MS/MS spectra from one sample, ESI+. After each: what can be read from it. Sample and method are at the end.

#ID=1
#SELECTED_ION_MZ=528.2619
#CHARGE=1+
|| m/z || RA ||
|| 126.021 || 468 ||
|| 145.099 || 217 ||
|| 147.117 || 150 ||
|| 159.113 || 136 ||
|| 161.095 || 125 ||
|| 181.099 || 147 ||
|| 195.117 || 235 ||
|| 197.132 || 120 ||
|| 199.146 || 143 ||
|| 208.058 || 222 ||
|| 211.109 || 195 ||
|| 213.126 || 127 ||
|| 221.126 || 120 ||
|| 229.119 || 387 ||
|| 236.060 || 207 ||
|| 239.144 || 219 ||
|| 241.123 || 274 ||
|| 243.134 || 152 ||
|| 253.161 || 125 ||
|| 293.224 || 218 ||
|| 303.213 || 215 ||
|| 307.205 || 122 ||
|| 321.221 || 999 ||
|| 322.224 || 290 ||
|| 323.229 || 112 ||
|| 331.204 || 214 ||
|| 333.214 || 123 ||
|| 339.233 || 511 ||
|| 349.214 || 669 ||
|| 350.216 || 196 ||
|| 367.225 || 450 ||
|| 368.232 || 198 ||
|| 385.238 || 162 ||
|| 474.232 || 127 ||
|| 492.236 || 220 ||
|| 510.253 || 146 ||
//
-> Level 3: related to the [M+H]+ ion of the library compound, CC(CCC(=O)NCCS(=O)(=O)O)C1CCC2C3C(=O)CC4CC(=O)CCC4(C)C3CC(=O)C12C, with +H2O (+18.0106 Da). Ion formula C26H42NO8S+. The scaffold is a hypothesis. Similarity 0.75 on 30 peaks. RT = 224 s.
Peak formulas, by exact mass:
- 510.253 = C26H40NO7S+ (H2O lost)
- 492.236 = C26H38NO6S+ (2 H2O lost)
- 307.205 = C19H31OS+
- 243.134 = C16H19O2+
- 213.126 = C15H17O+
- 197.132 = C15H17+
- 195.117 = C15H15+
- 147.117 = C11H15+
- 145.099 = C11H13+
- 126.021 = C2H8NO3S+

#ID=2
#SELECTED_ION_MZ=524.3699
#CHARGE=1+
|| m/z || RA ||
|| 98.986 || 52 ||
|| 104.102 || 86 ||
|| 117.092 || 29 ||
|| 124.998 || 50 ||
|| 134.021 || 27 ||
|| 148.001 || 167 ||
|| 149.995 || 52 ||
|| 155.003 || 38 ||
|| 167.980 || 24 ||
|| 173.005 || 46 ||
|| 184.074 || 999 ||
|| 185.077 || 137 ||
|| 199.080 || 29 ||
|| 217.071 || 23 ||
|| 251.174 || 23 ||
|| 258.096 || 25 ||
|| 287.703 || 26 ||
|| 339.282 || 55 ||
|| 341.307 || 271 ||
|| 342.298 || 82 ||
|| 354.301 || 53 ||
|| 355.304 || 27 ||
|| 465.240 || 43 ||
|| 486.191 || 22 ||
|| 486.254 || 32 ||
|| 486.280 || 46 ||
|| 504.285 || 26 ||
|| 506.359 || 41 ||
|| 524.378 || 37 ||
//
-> Ion formula C26H55NO7P+; adduct and structure open. Likely class: Glycerophospholipids. RT = 421 s.
Peak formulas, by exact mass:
- 506.359 = C26H53NO6P+ (H2O lost)
- 354.301 = C21H40NO3+
- 342.298 = C20H40NO3+
- 149.995 = C3H5NO4P+
- 124.998 = C2H6O4P+

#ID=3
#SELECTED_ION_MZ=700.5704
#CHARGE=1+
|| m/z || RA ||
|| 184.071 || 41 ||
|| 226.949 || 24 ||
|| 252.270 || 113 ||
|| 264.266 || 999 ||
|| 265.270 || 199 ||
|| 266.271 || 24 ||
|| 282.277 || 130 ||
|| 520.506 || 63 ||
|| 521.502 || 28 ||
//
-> Head-group and chain ions give hexosylceramide: HexCer 18:1;O2/16:0, C40H77NO8, [M+H]+. Double-bond positions are not determined. RT = 521 s.
Peak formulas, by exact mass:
- 520.506 = C34H66NO2+
- 282.277 = C18H36NO+
- 264.266 = C18H34N+
- 252.270 = C17H34N+

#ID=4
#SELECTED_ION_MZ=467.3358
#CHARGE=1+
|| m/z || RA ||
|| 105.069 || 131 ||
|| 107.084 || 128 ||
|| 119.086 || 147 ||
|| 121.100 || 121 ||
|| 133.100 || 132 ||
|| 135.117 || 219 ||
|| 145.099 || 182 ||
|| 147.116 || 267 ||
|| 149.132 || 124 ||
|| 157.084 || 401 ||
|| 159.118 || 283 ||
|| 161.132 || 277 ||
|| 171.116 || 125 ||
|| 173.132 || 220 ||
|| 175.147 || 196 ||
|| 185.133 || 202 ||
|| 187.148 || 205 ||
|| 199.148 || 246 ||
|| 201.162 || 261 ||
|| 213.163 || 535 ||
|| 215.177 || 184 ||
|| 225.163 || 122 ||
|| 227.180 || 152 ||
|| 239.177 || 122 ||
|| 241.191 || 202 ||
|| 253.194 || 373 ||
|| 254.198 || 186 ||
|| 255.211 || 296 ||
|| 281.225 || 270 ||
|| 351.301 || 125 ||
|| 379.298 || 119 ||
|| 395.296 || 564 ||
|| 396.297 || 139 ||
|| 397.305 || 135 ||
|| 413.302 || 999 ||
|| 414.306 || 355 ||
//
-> Level 2: Varanic acid | C27H46O6 | [M+H]+ | CC(CCC(O)C(C)C(=O)O)C1CCC2C3C(O)CC4CC(O)CCC4(C)C3CC(O)C12C. Compound class: Lipids and lipid-like molecules > Steroids and steroid derivatives. RT = 308 s.
Peak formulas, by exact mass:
- 413.302 = C27H41O3+ (3 H2O lost)
- 395.296 = C27H39O2+ (H8O4 lost)
- 351.301 = C26H39+
- 255.211 = C19H27+
- 253.194 = C19H25+
- 241.191 = C18H25+
- 239.177 = C18H23+
- 227.180 = C17H23+
- 225.163 = C17H21+
- 215.177 = C16H23+
- 213.163 = C16H21+
- 201.162 = C15H21+
- 199.148 = C15H19+
- 187.148 = C14H19+
- 185.133 = C14H17+
- 175.147 = C13H19+
- 173.132 = C13H17+
- 171.116 = C13H15+
- 161.132 = C12H17+
- 159.118 = C12H15+
- 157.084 = C8H13O3+
- 149.132 = C11H17+
- 147.116 = C11H15+
- 145.099 = C11H13+
- 135.117 = C10H15+
- 133.100 = C10H13+
- 121.100 = C9H13+
- 119.086 = C9H11+
- 107.084 = C8H11+
- 105.069 = C8H9+

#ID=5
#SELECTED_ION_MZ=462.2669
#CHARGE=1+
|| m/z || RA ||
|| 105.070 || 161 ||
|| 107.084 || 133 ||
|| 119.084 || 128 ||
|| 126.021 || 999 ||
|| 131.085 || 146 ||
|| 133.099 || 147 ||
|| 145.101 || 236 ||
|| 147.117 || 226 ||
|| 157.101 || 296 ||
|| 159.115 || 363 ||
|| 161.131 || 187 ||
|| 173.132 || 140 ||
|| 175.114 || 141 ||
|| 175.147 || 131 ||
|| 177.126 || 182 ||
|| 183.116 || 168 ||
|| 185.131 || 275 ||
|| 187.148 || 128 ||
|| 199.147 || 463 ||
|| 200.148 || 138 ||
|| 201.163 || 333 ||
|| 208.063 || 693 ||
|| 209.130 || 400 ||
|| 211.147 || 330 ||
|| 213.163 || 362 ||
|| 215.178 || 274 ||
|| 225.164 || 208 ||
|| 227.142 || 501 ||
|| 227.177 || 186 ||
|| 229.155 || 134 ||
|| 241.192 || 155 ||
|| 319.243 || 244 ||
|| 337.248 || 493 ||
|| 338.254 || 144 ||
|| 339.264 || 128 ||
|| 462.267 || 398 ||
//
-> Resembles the [M+H-2H2O]+ spectrum of Taurodeoxycholic acid (CC(CCC(=O)NCCS(=O)(=O)O)C1CCC2C3CCC4CC(O)CCC4(C)C3CC(O)C12C, m/z 464.2829); the precursor differs by -H2. Ion formula C26H40NO4S+. Treat the relationship as a lead only. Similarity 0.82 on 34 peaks. RT = 237 s.
Peak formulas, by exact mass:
- 462.267 = C26H40NO4S+ (precursor)
- 339.264 = C24H35O+
- 337.248 = C24H33O+
- 241.192 = C18H25+
- 229.155 = C16H21O+
- 227.177 = C17H23+
- 227.142 = C16H19O+
- 215.178 = C16H23+
- 213.163 = C16H21+
- 211.147 = C16H19+
- 209.130 = C16H17+
- 208.063 = C7H14NO4S+
- 201.163 = C15H21+
- 199.147 = C15H19+
- 187.148 = C14H19+
- 185.131 = C14H17+
- 183.116 = C14H15+
- 177.126 = C12H17O+
- 175.147 = C13H19+
- 175.114 = C9H19OS+
- 173.132 = C13H17+
- 161.131 = C12H17+
- 159.115 = C12H15+
- 157.101 = C12H13+
- 147.117 = C11H15+
- 145.101 = C11H13+
- 133.099 = C10H13+
- 131.085 = C10H11+
- 126.021 = C2H8NO3S+
- 119.084 = C9H11+
- 107.084 = C8H11+
- 105.070 = C8H9+

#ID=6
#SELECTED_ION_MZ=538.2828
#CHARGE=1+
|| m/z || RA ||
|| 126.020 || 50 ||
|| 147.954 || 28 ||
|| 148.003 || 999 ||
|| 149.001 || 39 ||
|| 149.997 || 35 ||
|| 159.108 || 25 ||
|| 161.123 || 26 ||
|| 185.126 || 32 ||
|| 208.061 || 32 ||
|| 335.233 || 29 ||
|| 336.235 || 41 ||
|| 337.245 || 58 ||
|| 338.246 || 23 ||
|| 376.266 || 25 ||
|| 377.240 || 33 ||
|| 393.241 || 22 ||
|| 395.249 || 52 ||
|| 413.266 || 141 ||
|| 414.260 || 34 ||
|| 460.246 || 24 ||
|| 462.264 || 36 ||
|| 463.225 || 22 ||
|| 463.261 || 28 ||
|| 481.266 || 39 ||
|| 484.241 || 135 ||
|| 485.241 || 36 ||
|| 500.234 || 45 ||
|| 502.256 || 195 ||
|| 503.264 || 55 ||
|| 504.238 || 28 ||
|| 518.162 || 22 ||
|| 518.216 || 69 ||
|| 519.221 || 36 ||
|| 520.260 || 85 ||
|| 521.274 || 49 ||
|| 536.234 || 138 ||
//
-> Ion formula C26H45NNaO7S+; adduct and structure open. Likely class: Steroids and steroid derivatives. RT = 233 s.
Peak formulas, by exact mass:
- 126.020 = C2H8NO3S+

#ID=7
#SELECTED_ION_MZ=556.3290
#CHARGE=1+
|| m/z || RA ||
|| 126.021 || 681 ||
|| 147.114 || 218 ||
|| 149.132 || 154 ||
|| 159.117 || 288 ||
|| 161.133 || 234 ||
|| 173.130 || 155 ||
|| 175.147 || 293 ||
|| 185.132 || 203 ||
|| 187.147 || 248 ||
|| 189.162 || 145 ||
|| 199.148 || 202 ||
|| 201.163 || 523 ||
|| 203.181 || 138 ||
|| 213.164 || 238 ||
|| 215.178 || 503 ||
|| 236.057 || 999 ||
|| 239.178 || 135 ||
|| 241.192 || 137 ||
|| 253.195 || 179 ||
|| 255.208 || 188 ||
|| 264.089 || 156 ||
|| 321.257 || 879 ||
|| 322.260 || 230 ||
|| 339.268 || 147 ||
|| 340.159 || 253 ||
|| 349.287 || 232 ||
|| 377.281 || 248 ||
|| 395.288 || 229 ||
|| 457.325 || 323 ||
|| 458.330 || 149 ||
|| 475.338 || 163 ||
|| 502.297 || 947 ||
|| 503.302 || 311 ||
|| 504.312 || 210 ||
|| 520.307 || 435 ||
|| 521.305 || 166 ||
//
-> Ion formula C29H50NO7S+; adduct and structure open. Likely class: Steroids and steroid derivatives. RT = 303 s.
Peak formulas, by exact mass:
- 520.307 = C29H46NO5S+ (2 H2O lost)
- 502.297 = C29H44NO4S+ (3 H2O lost)
- 475.338 = C29H47O5+ (H3NO2S lost)
- 457.325 = C29H45O4+ (H5NO3S lost)
- 395.288 = C27H39O2+
- 377.281 = C27H37O+
- 340.159 = C17H26NO4S+
- 321.257 = C21H37S+
- 264.089 = C10H18NO5S+
- 255.208 = C19H27+
- 241.192 = C18H25+
- 239.178 = C18H23+
- 215.178 = C16H23+
- 201.163 = C15H21+
- 199.148 = C15H19+
- 189.162 = C14H21+
- 187.147 = C14H19+
- 185.132 = C14H17+
- 175.147 = C13H19+
- 173.130 = C13H17+
- 161.133 = C12H17+
- 159.117 = C12H15+
- 149.132 = C11H17+
- 147.114 = C11H15+
- 126.021 = C2H8NO3S+

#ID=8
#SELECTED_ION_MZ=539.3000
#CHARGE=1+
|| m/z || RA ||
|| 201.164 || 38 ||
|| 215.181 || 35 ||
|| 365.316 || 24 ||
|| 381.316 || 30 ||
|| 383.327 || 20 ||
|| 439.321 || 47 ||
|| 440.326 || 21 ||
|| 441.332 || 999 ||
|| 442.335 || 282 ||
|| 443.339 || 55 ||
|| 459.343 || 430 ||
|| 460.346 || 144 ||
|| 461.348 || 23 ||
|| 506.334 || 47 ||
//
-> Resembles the [M+Na]+ spectrum of a known compound (CC(CCCC(C)(O)COS(=O)(=O)O)C1CCC2C3C(O)CC4CC(O)CCC4(C)C3CC(O)C12C, m/z 555.2962); the precursor differs by -O. Ion C27H48NaO7S+, neutral C27H48O7S. Suggests one oxygen fewer (a deoxy form). The link is tentative. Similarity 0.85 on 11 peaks. RT = 326 s.
Peak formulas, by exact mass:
- 459.343 = C27H48NaO4+ (SO3 lost)
- 441.332 = C27H46NaO3+ (H2O4S lost)
- 383.327 = C25H44NaO+

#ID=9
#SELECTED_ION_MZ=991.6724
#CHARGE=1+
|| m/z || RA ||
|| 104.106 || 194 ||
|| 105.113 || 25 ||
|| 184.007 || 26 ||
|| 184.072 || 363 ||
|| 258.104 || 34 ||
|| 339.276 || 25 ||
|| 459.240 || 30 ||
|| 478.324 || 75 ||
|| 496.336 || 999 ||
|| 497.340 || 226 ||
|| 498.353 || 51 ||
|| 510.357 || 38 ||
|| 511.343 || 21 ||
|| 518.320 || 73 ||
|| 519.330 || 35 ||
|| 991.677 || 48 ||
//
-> Ion formula C48H101N2O14P2+; adduct and structure open. Likely class: Glycerophospholipids. RT = 356 s.
Peak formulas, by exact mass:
- 991.677 = C48H101N2O14P2+ (precursor)
- 184.072 = C5H15NO4P+
- 104.106 = C5H14NO+

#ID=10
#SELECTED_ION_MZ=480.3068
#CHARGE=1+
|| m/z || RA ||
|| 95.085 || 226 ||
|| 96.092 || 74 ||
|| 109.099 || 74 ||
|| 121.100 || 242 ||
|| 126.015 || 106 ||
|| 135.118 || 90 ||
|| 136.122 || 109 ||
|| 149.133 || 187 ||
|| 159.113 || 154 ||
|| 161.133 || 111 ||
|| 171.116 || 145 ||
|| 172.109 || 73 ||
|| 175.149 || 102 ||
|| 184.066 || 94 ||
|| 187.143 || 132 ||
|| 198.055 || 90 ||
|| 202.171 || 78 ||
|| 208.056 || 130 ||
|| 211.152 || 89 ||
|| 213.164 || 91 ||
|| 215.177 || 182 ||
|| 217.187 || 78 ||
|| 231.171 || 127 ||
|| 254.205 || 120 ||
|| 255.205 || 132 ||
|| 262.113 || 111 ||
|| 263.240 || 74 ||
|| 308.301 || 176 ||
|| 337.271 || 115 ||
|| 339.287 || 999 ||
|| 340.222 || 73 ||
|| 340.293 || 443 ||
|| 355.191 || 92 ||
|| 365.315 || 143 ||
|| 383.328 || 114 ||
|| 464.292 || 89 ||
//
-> Level 3: LPE 18:1 | C23H46NO7P | [M+H]+. RT = 357 s.
Peak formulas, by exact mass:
- 365.315 = C20H46O3P+
- 340.222 = C15H35NO5P+
- 339.287 = C21H39O3+
- 337.271 = C21H37O3+
- 231.171 = C16H23O+
- 215.177 = C16H23+
- 213.164 = C16H21+
- 175.149 = C13H19+
- 171.116 = C13H15+
- 161.133 = C12H17+
- 149.133 = C11H17+
- 135.118 = C10H15+
- 121.100 = C9H13+
- 109.099 = C8H13+
- 95.085 = C7H11+

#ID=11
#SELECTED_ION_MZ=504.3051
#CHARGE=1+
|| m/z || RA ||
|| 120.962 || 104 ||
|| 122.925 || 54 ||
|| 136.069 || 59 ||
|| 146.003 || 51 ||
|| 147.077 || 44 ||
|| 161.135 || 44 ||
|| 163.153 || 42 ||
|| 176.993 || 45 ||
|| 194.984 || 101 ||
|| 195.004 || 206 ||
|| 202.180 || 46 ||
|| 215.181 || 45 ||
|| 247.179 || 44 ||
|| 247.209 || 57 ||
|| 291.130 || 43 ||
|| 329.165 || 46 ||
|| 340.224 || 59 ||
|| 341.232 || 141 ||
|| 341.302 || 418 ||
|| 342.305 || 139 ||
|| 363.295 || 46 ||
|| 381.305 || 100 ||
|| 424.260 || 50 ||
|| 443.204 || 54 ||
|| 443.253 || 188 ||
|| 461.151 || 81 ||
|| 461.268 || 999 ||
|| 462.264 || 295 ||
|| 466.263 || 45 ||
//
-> [M+Na]+ of C23H48NO7P. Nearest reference: LPE 18:0; the fit is partial. Compound class: lysophosphatidylethanolamine. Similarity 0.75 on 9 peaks. RT = 386 s.
Peak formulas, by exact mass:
- 443.253 = C21H41NaO6P+ (C2H7NO lost)
- 341.302 = C21H41O3+

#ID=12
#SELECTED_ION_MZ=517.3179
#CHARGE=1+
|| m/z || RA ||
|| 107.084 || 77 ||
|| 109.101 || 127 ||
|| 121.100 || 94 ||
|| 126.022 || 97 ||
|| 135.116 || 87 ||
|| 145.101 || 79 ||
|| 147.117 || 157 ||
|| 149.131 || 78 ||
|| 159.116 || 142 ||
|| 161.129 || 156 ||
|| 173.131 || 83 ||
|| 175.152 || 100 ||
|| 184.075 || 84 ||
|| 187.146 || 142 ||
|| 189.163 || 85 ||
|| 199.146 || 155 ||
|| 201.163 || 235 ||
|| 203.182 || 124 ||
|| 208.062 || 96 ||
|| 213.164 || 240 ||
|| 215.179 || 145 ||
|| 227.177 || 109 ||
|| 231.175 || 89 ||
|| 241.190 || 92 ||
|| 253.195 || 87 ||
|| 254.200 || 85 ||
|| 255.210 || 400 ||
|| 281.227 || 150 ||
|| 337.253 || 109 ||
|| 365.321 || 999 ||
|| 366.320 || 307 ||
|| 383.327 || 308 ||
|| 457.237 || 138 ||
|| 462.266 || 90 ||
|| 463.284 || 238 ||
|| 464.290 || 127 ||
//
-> Ion C27H49O7S+, likely [M+H]+ of C27H48O7S; structure open. Likely class: Steroids and steroid derivatives. RT = 334 s.
Peak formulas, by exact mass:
- 463.284 = C27H43O4S+ (3 H2O lost)
- 365.321 = C24H45S+
- 255.210 = C19H27+
- 227.177 = C17H23+
- 215.179 = C16H23+
- 213.164 = C16H21+
- 203.182 = C12H27S+
- 201.163 = C15H21+
- 199.146 = C15H19+
- 189.163 = C14H21+
- 187.146 = C14H19+
- 175.152 = C10H23S+
- 173.131 = C13H17+
- 159.116 = C12H15+
- 149.131 = C11H17+
- 147.117 = C11H15+
- 145.101 = C11H13+
- 135.116 = C10H15+
- 121.100 = C9H13+
- 109.101 = C8H13+
- 107.084 = C8H11+

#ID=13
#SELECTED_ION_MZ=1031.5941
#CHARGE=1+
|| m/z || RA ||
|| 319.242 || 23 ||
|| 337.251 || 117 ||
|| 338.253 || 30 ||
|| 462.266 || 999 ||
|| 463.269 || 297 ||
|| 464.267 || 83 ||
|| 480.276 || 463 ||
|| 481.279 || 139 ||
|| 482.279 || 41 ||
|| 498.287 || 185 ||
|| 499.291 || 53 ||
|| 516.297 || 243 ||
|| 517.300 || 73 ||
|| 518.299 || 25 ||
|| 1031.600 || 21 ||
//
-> Ion formula C52H91N2O14S2+; adduct and structure open. Likely class: Steroids and steroid derivatives. RT = 226 s.
Structure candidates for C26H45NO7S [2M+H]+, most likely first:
- Taurocholic acid, CC(CCC(=O)NCCS(=O)(=O)O)C1CCC2C3C(O)CC4CC(O)CCC4(C)C3CC(O)C12C: 0.30
- CC1CC(O)CC2CC(O)C3C(CC(O)C4(C)C(C(C)CCC(=O)NCCS(=O)(=O)O)CCC34)C12: 0.03
- other: 0.67

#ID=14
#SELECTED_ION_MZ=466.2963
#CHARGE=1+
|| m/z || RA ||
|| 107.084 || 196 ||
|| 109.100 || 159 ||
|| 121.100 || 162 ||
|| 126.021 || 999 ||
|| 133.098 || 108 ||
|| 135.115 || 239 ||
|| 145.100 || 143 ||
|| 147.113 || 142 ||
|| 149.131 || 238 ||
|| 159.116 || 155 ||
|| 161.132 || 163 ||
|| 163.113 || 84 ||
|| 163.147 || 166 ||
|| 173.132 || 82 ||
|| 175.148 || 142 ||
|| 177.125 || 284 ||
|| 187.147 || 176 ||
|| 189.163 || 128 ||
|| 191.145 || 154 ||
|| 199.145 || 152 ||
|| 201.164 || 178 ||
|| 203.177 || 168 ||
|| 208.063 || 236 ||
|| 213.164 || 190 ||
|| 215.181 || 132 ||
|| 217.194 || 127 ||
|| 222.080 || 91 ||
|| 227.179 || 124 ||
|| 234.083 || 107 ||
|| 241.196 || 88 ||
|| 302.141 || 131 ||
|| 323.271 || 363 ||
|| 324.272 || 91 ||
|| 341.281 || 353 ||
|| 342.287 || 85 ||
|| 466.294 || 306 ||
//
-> C26H45NO5S, seen as [M+H-H2O]+. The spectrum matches Taurolithocholic acid, S(=O)(=O)(O)CCNC(=O)CCC(C)C1CCC2C3CCC4CC(O)CCC4(C)C3CCC12C (MSI level 2). Compound class: Lipids and lipid-like molecules / Steroids and steroid derivatives. RT = 317 s.
Peak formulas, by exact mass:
- 466.294 = C26H44NO4S+ (precursor)
- 341.281 = C24H37O+
- 323.271 = C24H35+
- 302.141 = C14H24NO4S+
- 227.179 = C17H23+
- 222.080 = C8H16NO4S+
- 217.194 = C16H25+
- 208.063 = C7H14NO4S+ (*C(C)CCC(=O)NCCS(=O)(=O)O)
- 203.177 = C15H23+
- 191.145 = C10H23OS+
- 189.163 = C14H21+
- 187.147 = C14H19+
- 177.125 = C12H17O+
- 175.148 = C13H19+
- 173.132 = C13H17+
- 163.147 = C12H19+
- 161.132 = C12H17+
- 159.116 = C12H15+
- 149.131 = C11H17+
- 145.100 = C11H13+
- 135.115 = C10H15+
- 126.021 = C2H8NO3S+
- 121.100 = C9H13+
- 109.100 = C8H13+
- 107.084 = C8H11+

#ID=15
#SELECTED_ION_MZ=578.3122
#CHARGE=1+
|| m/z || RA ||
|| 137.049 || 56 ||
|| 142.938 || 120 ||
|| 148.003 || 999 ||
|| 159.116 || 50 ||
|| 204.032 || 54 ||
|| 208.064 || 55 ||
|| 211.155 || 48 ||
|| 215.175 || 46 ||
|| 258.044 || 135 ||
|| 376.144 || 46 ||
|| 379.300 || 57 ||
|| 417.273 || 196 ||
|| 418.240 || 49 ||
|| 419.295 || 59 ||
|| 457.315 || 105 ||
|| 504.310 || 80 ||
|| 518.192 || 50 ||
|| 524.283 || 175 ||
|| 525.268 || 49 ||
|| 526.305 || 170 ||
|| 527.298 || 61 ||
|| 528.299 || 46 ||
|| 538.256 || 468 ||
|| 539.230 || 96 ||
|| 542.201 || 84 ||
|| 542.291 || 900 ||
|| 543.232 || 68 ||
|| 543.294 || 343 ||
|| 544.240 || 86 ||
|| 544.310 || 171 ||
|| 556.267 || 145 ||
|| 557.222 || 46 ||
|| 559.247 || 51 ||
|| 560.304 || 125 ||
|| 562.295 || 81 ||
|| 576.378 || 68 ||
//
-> Ion formula C29H49NNaO7S+; adduct and structure open. Likely class: Steroids and steroid derivatives. RT = 304 s.
Peak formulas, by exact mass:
- 560.304 = C29H47NNaO6S+ (H2O lost)
- 504.310 = C27H47NNaO4S+ (C2H2O3 lost)
- 376.144 = C16H26NO7S+
- 208.064 = C7H14NO4S+
- 204.032 = C7H10NO4S+

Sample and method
Source given for the study: animalia
Acquired on: maXis
Preparation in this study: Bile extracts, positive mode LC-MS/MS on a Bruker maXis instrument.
Material: bile
Method: positive mode LC-MS/MS, maXis
Dataset: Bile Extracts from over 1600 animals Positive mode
Tags: Bile Acids, Animals, Bile Salts
